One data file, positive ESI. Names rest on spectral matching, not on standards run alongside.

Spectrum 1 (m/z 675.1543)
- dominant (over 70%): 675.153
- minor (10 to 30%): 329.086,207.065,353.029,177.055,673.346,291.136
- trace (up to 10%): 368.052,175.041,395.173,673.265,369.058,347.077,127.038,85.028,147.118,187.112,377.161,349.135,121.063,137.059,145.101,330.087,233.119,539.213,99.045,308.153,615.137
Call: The ion is C29H32NaO17+. Class: Flavonoids. Confidence 0.96. RT 2.9 min.
Fragment ions: 85.028: C4H5O2+; 99.045: C5H7O2+; 137.059: C8H9O2+; 145.101: C11H13+; 147.118: C11H15+; 177.055: C10H9O3+; 187.112: C13H15O+; 207.065: C11H11O4+; 291.136: C18H20NaO2+; 329.086: C14H17O9+; 347.077: C17H15O8+; 369.058: C17H14NaO8+; 377.161: C20H25O7+; 615.137: C29H27O15+ (loss of H5NaO2); 675.153: C29H32NaO17+ (precursor)

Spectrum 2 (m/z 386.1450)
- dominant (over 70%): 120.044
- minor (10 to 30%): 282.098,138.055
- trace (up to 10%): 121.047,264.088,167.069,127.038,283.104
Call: The ion is C17H24NO9+. Confidence 0.99. RT 2.7 min.
Fragment ions: 120.044: C7H6NO+; 138.055: C7H8NO2+; 264.088: C13H14NO5+ (loss of C4H10O4); 282.098: C13H16NO6+ (loss of C4H8O3)

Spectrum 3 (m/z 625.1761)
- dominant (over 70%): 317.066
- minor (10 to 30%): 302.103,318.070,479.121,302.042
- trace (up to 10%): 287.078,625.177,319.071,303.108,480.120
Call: Neutral formula C28H32O16 ([M+H]+); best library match isorhamnetin-3-O-rutinoside, SMILES COc1cc(-c2oc3cc(O)cc(O)c3c(=O)c2OC2OC(COC3OC(C)C(O)C(O)C3O)C(O)C(O)C2O)ccc1O. The isomer Isorhamnetin 3-O-neohesperidoside (COc1cc(-c2oc3cc(O)cc(O)c3c(=O)c2OC2OC(CO)C(O)C(O)C2OC2OC(C)C(O)C(O)C2O)ccc1O) fits about as well. Belongs to Phenylpropanoids and polyketides / Flavonoids. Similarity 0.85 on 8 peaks. RT 2.7 min.
Fragment ions: 317.066: C16H13O7+; 479.121: C22H23O12+ (loss of C6H10O4); 625.177: C28H33O16+ (precursor)

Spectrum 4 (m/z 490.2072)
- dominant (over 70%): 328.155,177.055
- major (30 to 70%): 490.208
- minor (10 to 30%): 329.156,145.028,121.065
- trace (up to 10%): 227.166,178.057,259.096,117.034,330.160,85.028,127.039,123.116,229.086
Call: Likely formula C25H31NO9 ([M+H]+, ion C25H32NO9+). Confidence 0.98. RT 2.7 min.
Fragment ions: 85.028: C4H5O2+; 121.065: C8H9O+; 145.028: C9H5O2+; 177.055: C10H9O3+; 259.096: C15H15O4+; 328.155: C19H22NO4+ (loss of C6H10O5); 490.208: C25H32NO9+ (precursor)

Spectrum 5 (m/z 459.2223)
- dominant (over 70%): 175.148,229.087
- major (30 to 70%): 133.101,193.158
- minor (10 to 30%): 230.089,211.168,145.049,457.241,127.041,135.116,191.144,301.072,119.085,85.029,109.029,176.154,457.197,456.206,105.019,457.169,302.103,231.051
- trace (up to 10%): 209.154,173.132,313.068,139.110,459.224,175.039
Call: Likely formula C22H34O10 ([M+H]+, ion C22H35O10+). Confidence 0.91. RT 2.7 min.
Fragment ions: 85.029: C4H5O2+; 105.019: C3H5O4+; 109.029: C6H5O2+; 119.085: C9H11+; 133.101: C10H13+; 135.116: C10H15+; 145.049: C6H9O4+; 173.132: C13H17+; 175.039: C10H7O3+; 175.148: C13H19+; 191.144: C13H19O+; 193.158: C13H21O+; 209.154: C13H21O2+; 211.168: C13H23O2+; 229.087: C14H13O3+; 231.051: C9H11O7+; 459.224: C22H35O10+ (precursor)

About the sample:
Source: Citrus sinensis
Mass spectrometer: maXis 4G
Preparation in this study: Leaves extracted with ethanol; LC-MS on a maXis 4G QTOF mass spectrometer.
Method: maXis 4G LC-MS
Material: leaf
Extract: ethanol
Project: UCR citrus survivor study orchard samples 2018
